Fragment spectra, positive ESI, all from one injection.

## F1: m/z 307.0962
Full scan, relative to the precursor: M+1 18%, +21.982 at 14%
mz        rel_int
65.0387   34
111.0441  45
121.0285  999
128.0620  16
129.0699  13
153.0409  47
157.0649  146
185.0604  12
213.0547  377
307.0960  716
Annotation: Likely formula C19H14O4 ([M+H]+, ion C19H15O4+). Likely class: Benzene and substituted derivatives. Elutes at 426 s. Energy setting: 40.
Ranked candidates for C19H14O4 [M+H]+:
O=C(c1ccc(O)cc1)c1ccc(O)cc1-c1ccc(O)cc1, p=0.11
[4-(4-hydroxyphenoxy)phenyl]-(4-hydroxyphenyl)methanone, O=C(c1ccc(O)cc1)c1ccc(Oc2ccc(O)cc2)cc1, p=0.04
O=C(c1ccc(O)cc1)c1ccc(O)c(-c2ccc(O)cc2)c1, p=0.03
not listed, p=0.82
Peaks:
307.0960 precursor
213.0547 C13H9O3+
157.0649 C11H9O+
121.0285 C7H5O2+
111.0441 C6H7O2+

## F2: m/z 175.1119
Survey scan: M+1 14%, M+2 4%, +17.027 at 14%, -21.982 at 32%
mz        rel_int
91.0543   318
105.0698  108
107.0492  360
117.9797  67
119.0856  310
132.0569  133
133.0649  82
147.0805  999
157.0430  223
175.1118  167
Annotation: Ion formula C12H15O+; adduct and structure open. Elutes at 427 s. Energy setting: 40.
Peaks:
175.1118 precursor
147.0805 C10H11O+
133.0649 C9H9O+
132.0569 C9H8O+•
119.0856 C9H11+
107.0492 C7H7O+
105.0698 C8H9+
91.0543 C7H7+

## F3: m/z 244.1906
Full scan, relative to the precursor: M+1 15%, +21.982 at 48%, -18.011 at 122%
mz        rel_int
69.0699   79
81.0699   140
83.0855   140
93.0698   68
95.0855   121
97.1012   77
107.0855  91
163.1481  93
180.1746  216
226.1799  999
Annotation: Likely formula C13H25NO3 ([M+H]+, ion C13H26NO3+). Likely class: Fatty Acyls. Elutes at 430 s. Energy setting: 40.
Ranked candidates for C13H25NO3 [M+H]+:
13-amino-13-oxotridecanoic acid, NC(=O)CCCCCCCCCCCC(=O)O (in silico), p=0.21
not listed, p=0.79
Peaks:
226.1799 C13H24NO2+
180.1746 C12H22N+
163.1481 C12H19+
107.0855 C8H11+
97.1012 C7H13+
95.0855 C7H11+
93.0698 C7H9+
83.0855 C6H11+
81.0699 C6H9+
69.0699 C5H9+

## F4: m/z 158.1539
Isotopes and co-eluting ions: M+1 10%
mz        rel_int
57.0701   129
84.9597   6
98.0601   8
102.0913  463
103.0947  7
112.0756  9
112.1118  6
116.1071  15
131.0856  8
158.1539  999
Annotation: Likely formula C9H19NO ([M+H]+, ion C9H20NO+). Elutes at 432 s. Energy setting: 40.
Peaks:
158.1539 precursor
102.0913 C5H12NO+
57.0701 C4H9+

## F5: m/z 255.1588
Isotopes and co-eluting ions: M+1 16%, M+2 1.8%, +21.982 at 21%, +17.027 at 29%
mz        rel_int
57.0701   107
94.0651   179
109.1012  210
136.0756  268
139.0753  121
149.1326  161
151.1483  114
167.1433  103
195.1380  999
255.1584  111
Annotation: Likely formula C14H22O4 ([M+H]+, ion C14H23O4+). Elutes at 433 s. Energy setting: 40.
Peaks:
255.1584 precursor
195.1380 C12H19O2+
167.1433 C11H19O+
151.1483 C11H19+
149.1326 C11H17+
139.0753 C8H11O2+
109.1012 C8H13+
57.0701 C4H9+

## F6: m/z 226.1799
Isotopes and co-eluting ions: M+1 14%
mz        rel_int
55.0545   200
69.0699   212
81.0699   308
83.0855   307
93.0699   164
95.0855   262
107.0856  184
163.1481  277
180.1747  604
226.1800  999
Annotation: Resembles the [M+H-H2O]+ spectrum of FA 13:1;O2 (m/z 227.1642); the precursor differs by +HN -O. That gives C13H24NO2+. Suggests O replaced by NH (such as acid to amide). The formula is firmer than the structure. Possibly an in-source product of F3. Elutes at 433 s. Energy setting: 40.
Peaks:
226.1800 precursor
180.1747 C12H22N+
163.1481 C12H19+
107.0856 C8H11+
95.0855 C7H11+
93.0699 C7H9+
83.0855 C6H11+
81.0699 C6H9+
69.0699 C5H9+
55.0545 C4H7+

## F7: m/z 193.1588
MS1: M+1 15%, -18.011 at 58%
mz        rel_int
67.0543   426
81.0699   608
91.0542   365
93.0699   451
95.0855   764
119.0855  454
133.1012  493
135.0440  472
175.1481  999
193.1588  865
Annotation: Ion formula C13H21O+; adduct and structure open. Elutes at 434 s. Energy setting: 40.
Peaks:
193.1588 precursor
175.1481 C13H19+
133.1012 C10H13+
119.0855 C9H11+
95.0855 C7H11+
93.0699 C7H9+
91.0542 C7H7+
81.0699 C6H9+
67.0543 C5H7+

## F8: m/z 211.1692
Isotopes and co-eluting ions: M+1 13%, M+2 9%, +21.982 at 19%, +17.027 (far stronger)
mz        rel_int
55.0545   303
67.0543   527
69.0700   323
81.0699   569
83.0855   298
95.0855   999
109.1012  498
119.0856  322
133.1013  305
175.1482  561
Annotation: Ion formula C13H23O2+; adduct and structure open. Elutes at 435 s. Energy setting: 40.
Peaks:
175.1482 C13H19+
133.1013 C10H13+
109.1012 C8H13+
95.0855 C7H11+
83.0855 C6H11+
81.0699 C6H9+
69.0700 C5H9+
67.0543 C5H7+
55.0545 C4H7+

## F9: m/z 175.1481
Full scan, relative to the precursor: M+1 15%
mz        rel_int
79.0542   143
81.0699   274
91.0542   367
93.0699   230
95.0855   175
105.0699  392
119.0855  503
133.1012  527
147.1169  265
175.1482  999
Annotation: Ion formula C13H19+; adduct and structure open. May be an in-source fragment. Elutes at 435 s. Energy setting: 40.
Peaks:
175.1482 precursor
147.1169 C11H15+
133.1012 C10H13+
119.0855 C9H11+
105.0699 C8H9+
95.0855 C7H11+
93.0699 C7H9+
91.0542 C7H7+
81.0699 C6H9+
79.0542 C6H7+

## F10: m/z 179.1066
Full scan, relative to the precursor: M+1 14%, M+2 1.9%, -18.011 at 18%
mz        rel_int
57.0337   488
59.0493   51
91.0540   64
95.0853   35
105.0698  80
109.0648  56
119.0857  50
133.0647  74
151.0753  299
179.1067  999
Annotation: Ion formula C11H15O2+; adduct and structure open. Elutes at 436 s. Energy setting: 40.
Peaks:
179.1067 precursor
151.0753 C9H11O2+
133.0647 C9H9O+
119.0857 C9H11+
109.0648 C7H9O+
105.0698 C8H9+
95.0853 C7H11+
91.0540 C7H7+
59.0493 C3H7O+
57.0337 C3H5O+

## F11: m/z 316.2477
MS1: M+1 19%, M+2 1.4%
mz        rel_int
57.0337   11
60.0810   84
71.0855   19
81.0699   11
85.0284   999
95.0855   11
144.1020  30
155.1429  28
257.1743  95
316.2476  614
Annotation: C17H33NO4, seen as [M+H]+: CAR 10:0. The spectrum gives chain length, not branching or attachment site. Elutes at 436 s. Energy setting: 40.
Peaks:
316.2476 precursor
257.1743 C14H25O4+
155.1429 C10H19O+
144.1020 C7H14NO2+
95.0855 C7H11+
85.0284 C4H5O2+
81.0699 C6H9+
71.0855 C5H11+
60.0810 C3H10N+
57.0337 C3H5O+

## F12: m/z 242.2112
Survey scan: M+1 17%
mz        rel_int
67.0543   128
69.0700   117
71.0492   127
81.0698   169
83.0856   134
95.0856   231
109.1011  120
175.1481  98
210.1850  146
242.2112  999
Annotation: Likely formula C14H27NO2 ([M+H]+, ion C14H28NO2+). Elutes at 436 s. Energy setting: 40.
Ranked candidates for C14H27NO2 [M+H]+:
methyl (Z)-13-aminotridec-8-enoate, COC(=O)CCCCCCC=CCCCCN, p=0.30
not listed, p=0.70
Peaks:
242.2112 precursor
210.1850 C13H24NO+
175.1481 C13H19+
109.1011 C8H13+
95.0856 C7H11+
83.0856 C6H11+
81.0698 C6H9+
71.0492 C4H7O+
69.0700 C5H9+
67.0543 C5H7+

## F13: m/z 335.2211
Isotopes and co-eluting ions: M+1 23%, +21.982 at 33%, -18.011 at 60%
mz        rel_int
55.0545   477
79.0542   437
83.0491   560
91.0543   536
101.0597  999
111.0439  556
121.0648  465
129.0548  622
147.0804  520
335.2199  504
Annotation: Ion formula C20H31O4+; adduct and structure open. Elutes at 436 s. Energy setting: 40.
Peaks:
335.2199 precursor
147.0804 C10H11O+
129.0548 C6H9O3+
121.0648 C8H9O+
111.0439 C6H7O2+
101.0597 C5H9O2+
91.0543 C7H7+
83.0491 C5H7O+
79.0542 C6H7+
55.0545 C4H7+

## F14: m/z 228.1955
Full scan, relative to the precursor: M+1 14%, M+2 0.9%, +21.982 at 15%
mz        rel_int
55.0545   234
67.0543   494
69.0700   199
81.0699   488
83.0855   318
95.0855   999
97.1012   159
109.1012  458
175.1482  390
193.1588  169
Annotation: Ion formula C13H26NO2+; adduct and structure open. Elutes at 437 s. Energy setting: 40.
Peaks:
193.1588 C13H21O+
175.1482 C13H19+
109.1012 C8H13+
97.1012 C7H13+
95.0855 C7H11+
83.0855 C6H11+
81.0699 C6H9+
69.0700 C5H9+
67.0543 C5H7+
55.0545 C4H7+

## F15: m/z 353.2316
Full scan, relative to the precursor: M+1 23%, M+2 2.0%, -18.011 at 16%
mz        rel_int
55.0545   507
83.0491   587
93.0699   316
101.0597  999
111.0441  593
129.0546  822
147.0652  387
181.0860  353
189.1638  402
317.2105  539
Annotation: Ion formula C20H33O5+; adduct and structure open. Elutes at 437 s. Energy setting: 40.
Peaks:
317.2105 C20H29O3+
189.1638 C14H21+
181.0860 C10H13O3+
147.0652 C6H11O4+
129.0546 C6H9O3+
111.0441 C6H7O2+
101.0597 C5H9O2+
93.0699 C7H9+
83.0491 C5H7O+
55.0545 C4H7+

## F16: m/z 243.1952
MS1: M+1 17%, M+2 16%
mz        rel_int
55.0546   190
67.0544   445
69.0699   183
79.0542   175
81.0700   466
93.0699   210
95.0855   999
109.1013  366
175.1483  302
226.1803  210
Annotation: Likely formula C14H26O3 ([M+H]+, ion C14H27O3+). Elutes at 438 s. Energy setting: 40.
Peaks:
175.1483 C13H19+
109.1013 C8H13+
95.0855 C7H11+
93.0699 C7H9+
81.0700 C6H9+
79.0542 C6H7+
69.0699 C5H9+
67.0544 C5H7+
55.0546 C4H7+

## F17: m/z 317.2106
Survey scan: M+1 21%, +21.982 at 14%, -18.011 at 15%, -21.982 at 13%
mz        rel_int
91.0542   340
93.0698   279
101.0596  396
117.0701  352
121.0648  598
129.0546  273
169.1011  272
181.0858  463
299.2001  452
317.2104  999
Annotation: Level 4: C20H29O3+. Elutes at 440 s. Energy setting: 40.
Peaks:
317.2104 precursor
299.2001 C20H27O2+
181.0858 C10H13O3+
169.1011 C13H13+
129.0546 C6H9O3+
121.0648 C8H9O+
117.0701 C9H9+
101.0596 C5H9O2+
93.0698 C7H9+
91.0542 C7H7+

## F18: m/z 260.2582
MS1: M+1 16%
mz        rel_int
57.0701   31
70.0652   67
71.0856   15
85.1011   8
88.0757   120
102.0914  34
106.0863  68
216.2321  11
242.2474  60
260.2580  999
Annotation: Ion formula C15H34NO2+; adduct and structure open. Elutes at 441 s. Energy setting: 40.
Peaks:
260.2580 precursor
242.2474 C15H32NO+
216.2321 C13H30NO+
85.1011 C6H13+
71.0856 C5H11+
57.0701 C4H9+

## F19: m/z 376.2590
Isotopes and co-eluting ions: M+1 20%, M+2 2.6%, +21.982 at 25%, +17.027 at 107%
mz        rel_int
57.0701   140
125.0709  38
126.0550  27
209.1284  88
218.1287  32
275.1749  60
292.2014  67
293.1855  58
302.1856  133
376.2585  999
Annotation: Ion formula C21H34N3O3+; adduct and structure open. Likely class: Benzene and substituted derivatives. Elutes at 441 s. Energy setting: 40.
Peaks:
376.2585 precursor
302.1856 C17H24N3O2+
293.1855 C16H25N2O3+
292.2014 C16H26N3O2+
275.1749 C16H23N2O2+
218.1287 C12H16N3O+
209.1284 C11H17N2O2+
126.0550 C6H8NO2+
125.0709 C6H9N2O+
57.0701 C4H9+

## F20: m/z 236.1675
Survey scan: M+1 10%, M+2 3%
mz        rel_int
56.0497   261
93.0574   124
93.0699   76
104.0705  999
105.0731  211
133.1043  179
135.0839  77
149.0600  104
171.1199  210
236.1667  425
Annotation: Precursor ion composition C11H26NO2S+; no structure assigned. Elutes at 441 s. Energy setting: 40.
Peaks:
236.1667 precursor
171.1199 C10H19S+
135.0839 C6H15OS+
133.1043 C7H17S+
104.0705 C4H10NO2+
93.0699 C7H9+
56.0497 C3H6N+

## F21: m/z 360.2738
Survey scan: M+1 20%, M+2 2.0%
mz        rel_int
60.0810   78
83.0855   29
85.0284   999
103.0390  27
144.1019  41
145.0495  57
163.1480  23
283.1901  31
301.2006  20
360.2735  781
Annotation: Lipid: CAR 12:0;O (C19H37NO5, [M+H]+). Only the carbons, unsaturation and extra oxygens of the chain are known. Elutes at 444 s. Energy setting: 40.
Peaks:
360.2735 precursor
145.0495 C6H9O4+
144.1019 C7H14NO2+
85.0284 C4H5O2+
60.0810 C3H10N+

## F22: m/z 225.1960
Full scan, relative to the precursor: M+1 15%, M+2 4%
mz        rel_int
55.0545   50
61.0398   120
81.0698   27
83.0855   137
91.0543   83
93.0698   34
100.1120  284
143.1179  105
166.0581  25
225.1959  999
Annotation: [M+H]+ of C13H24N2O. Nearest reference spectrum Dicyclohexylurea, O=C(NC1CCCCC1)NC1CCCCC1; the fit is partial, so an isomer is as likely. Elutes at 444 s. Energy setting: 40.
Peaks:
225.1959 precursor
143.1179 C7H15N2O+
100.1120 C6H14N+
83.0855 C6H11+
55.0545 C4H7+

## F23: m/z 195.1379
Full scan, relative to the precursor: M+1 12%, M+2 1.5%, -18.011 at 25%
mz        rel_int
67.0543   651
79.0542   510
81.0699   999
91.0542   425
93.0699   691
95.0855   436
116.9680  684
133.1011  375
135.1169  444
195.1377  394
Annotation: Ion formula C12H19O2+; adduct and structure open. Elutes at 444 s. Energy setting: 40.
Peaks:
195.1377 precursor
135.1169 C10H15+
133.1011 C10H13+
95.0855 C7H11+
93.0699 C7H9+
91.0542 C7H7+
81.0699 C6H9+
79.0542 C6H7+
67.0543 C5H7+

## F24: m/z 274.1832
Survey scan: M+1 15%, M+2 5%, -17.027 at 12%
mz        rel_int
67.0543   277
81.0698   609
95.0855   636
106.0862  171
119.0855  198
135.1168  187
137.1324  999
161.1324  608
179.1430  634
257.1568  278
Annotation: Ion formula C14H28NO2S+; adduct and structure open. Elutes at 445 s. Energy setting: 40.
Peaks:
257.1568 C14H25O2S+
179.1430 C12H19O+
161.1324 C12H17+
137.1324 C10H17+
135.1168 C10H15+
119.0855 C9H11+
106.0862 C4H12NO2+
95.0855 C7H11+
81.0698 C6H9+
67.0543 C5H7+

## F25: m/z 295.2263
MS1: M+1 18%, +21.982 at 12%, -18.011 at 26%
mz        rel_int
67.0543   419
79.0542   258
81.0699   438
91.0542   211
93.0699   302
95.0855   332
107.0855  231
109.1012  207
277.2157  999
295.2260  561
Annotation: Ion formula C18H31O3+; adduct and structure open. Elutes at 450 s. Energy setting: 40.
Peaks:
295.2260 precursor
277.2157 C18H29O2+
109.1012 C8H13+
107.0855 C8H11+
95.0855 C7H11+
93.0699 C7H9+
91.0542 C7H7+
81.0699 C6H9+
79.0542 C6H7+
67.0543 C5H7+

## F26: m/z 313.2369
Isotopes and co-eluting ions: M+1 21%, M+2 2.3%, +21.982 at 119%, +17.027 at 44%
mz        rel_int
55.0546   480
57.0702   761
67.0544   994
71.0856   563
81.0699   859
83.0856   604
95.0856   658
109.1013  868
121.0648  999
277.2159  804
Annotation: Ion formula C18H33O4+; adduct and structure open. Elutes at 451 s. Energy setting: 40.
Peaks:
277.2159 C18H29O2+
121.0648 C8H9O+
109.1013 C8H13+
95.0856 C7H11+
83.0856 C6H11+
81.0699 C6H9+
71.0856 C5H11+
67.0544 C5H7+
57.0702 C4H9+
55.0546 C4H7+

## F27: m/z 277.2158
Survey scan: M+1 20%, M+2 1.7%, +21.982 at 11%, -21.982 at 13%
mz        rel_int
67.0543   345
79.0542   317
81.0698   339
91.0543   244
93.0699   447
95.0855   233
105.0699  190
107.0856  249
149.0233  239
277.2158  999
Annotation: Ion formula C18H29O2+; adduct and structure open. Possibly an in-source product of F25. Elutes at 452 s. Energy setting: 40.
Peaks:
277.2158 precursor
107.0856 C8H11+
105.0699 C8H9+
95.0855 C7H11+
93.0699 C7H9+
91.0543 C7H7+
81.0698 C6H9+
79.0542 C6H7+
67.0543 C5H7+

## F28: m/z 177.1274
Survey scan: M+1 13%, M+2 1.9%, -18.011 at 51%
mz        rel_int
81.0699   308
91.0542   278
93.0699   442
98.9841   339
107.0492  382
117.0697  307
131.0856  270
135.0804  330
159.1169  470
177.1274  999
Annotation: Ion formula C12H17O+; adduct and structure open. Elutes at 452 s. Energy setting: 40.
Peaks:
177.1274 precursor
159.1169 C12H15+
135.0804 C9H11O+
131.0856 C10H11+
117.0697 C9H9+
107.0492 C7H7O+
93.0699 C7H9+
91.0542 C7H7+
81.0699 C6H9+

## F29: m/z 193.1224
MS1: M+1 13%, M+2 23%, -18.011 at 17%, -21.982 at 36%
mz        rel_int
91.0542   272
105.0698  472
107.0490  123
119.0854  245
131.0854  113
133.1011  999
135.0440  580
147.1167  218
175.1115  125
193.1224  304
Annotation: Ion formula C12H17O2+; adduct and structure open. Elutes at 454 s. Energy setting: 40.
Peaks:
193.1224 precursor
175.1115 C12H15O+
147.1167 C11H15+
135.0440 C8H7O2+
133.1011 C10H13+
131.0854 C10H11+
119.0854 C9H11+
107.0490 C7H7O+
105.0698 C8H9+
91.0542 C7H7+

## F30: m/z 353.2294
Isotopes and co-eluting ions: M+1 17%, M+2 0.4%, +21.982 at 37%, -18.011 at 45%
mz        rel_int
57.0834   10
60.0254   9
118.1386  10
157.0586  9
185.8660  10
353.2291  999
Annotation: Unassigned. Elutes at 457 s. Energy setting: 40.

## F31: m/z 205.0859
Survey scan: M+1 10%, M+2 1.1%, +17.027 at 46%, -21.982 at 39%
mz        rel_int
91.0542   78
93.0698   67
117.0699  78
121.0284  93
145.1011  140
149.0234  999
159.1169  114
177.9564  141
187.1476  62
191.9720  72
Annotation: Tentative composition C12H13O3+. Elutes at 458 s. Energy setting: 40.
Ranked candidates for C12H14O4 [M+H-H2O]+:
Diethyl phthalate, CCOC(=O)c1ccccc1C(=O)OCC, p=0.14
not listed, p=0.86
Peaks:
149.0234 C8H5O3+
121.0284 C7H5O2+
117.0699 C9H9+
93.0698 C7H9+
91.0542 C7H7+

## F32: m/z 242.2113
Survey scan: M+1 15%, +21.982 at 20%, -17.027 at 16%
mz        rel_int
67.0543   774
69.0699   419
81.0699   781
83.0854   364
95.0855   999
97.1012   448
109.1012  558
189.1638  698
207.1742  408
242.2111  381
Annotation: Ion formula C14H28NO2+; adduct and structure open. Elutes at 460 s. Energy setting: 40.
Peaks:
242.2111 precursor
207.1742 C14H23O+
189.1638 C14H21+
109.1012 C8H13+
97.1012 C7H13+
95.0855 C7H11+
83.0854 C6H11+
81.0699 C6H9+
69.0699 C5H9+
67.0543 C5H7+

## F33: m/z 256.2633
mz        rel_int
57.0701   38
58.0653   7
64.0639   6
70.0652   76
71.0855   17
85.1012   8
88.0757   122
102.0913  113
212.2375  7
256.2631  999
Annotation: Ion formula C16H34NO+; adduct and structure open. Likely class: Organonitrogen compounds. Elutes at 462 s. Energy setting: 40.
Peaks:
256.2631 precursor
212.2375 C14H30N+
102.0913 C5H12NO+
88.0757 C4H10NO+
85.1012 C6H13+
71.0855 C5H11+
70.0652 C4H8N+
58.0653 C3H8N+
57.0701 C4H9+

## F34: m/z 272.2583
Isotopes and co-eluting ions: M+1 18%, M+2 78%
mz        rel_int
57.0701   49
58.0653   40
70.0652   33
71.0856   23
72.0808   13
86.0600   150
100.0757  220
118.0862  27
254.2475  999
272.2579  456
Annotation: Likely formula C16H33NO2 ([M+H]+, ion C16H34NO2+). Elutes at 464 s. Energy setting: 40.
Ranked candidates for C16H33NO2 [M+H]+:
CCCCCCCCCCCCN1CCOC(O)C1 (in silico), p=0.11
not listed, p=0.89
Peaks:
272.2579 precursor
254.2475 C16H32NO+
100.0757 C5H10NO+
86.0600 C4H8NO+
57.0701 C4H9+

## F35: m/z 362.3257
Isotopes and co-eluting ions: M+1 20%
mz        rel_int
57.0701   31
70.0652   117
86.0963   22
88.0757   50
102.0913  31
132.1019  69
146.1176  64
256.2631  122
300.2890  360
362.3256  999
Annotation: Ion formula C20H44NO4+; adduct and structure open. Likely class: Organonitrogen compounds. Elutes at 464 s. Energy setting: 40.
Peaks:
362.3256 precursor
300.2890 C18H38NO2+
256.2631 C16H34NO+
146.1176 C7H16NO2+
132.1019 C6H14NO2+
102.0913 C5H12NO+
88.0757 C4H10NO+
86.0963 C5H12N+
70.0652 C4H8N+
57.0701 C4H9+

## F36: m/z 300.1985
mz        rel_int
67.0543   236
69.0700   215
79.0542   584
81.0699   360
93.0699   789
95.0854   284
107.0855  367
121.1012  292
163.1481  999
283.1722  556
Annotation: Ion formula C16H30NO2S+; adduct and structure open. Elutes at 464 s. Energy setting: 40.
Peaks:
283.1722 C16H27O2S+
163.1481 C12H19+
121.1012 C9H13+
107.0855 C8H11+
95.0854 C7H11+
93.0699 C7H9+
81.0699 C6H9+
79.0542 C6H7+
69.0700 C5H9+
67.0543 C5H7+

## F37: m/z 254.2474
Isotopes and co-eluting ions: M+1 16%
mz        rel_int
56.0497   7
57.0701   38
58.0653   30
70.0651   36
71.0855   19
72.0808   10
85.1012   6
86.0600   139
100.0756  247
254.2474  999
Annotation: Ion formula C16H32NO+; adduct and structure open. Possibly an in-source product of F34. Elutes at 464 s. Energy setting: 40.
Peaks:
254.2474 precursor
100.0756 C5H10NO+
86.0600 C4H8NO+
72.0808 C4H10N+
71.0855 C5H11+
70.0651 C4H8N+
58.0653 C3H8N+
57.0701 C4H9+

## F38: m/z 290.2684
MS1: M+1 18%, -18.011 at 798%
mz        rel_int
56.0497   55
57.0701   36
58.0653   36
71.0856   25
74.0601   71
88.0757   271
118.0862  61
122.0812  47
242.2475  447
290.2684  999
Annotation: Likely formula C16H35NO3 ([M+H]+, ion C16H36NO3+). Likely class: Organonitrogen compounds. Elutes at 467 s. Energy setting: 40.
Ranked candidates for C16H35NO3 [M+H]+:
N,N-bis(2-hydroxyethyl)dodecan-1-amine oxide, CCCCCCCCCCCC[N+]([O-])(CCO)CCO, p=0.49
not listed, p=0.51
Peaks:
290.2684 precursor
242.2475 C15H32NO+
122.0812 C4H12NO3+
118.0862 C5H12NO2+
88.0757 C4H10NO+
74.0601 C3H8NO+
71.0856 C5H11+
58.0653 C3H8N+
57.0701 C4H9+
56.0497 C3H6N+

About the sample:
Source: Homo sapiens
Instrument: Thermo Q Exactive HF-X Orbitrap
Method: reversed phase C18, positive mode
Treatment: beta-glucan
Material: monocytes (cultured cells)
Sample: chromatography: Reversed phase; ACQUITY UPLC BEH C18 (100 x 2.1mm,1.7um); sample source: Cultured cells
Project: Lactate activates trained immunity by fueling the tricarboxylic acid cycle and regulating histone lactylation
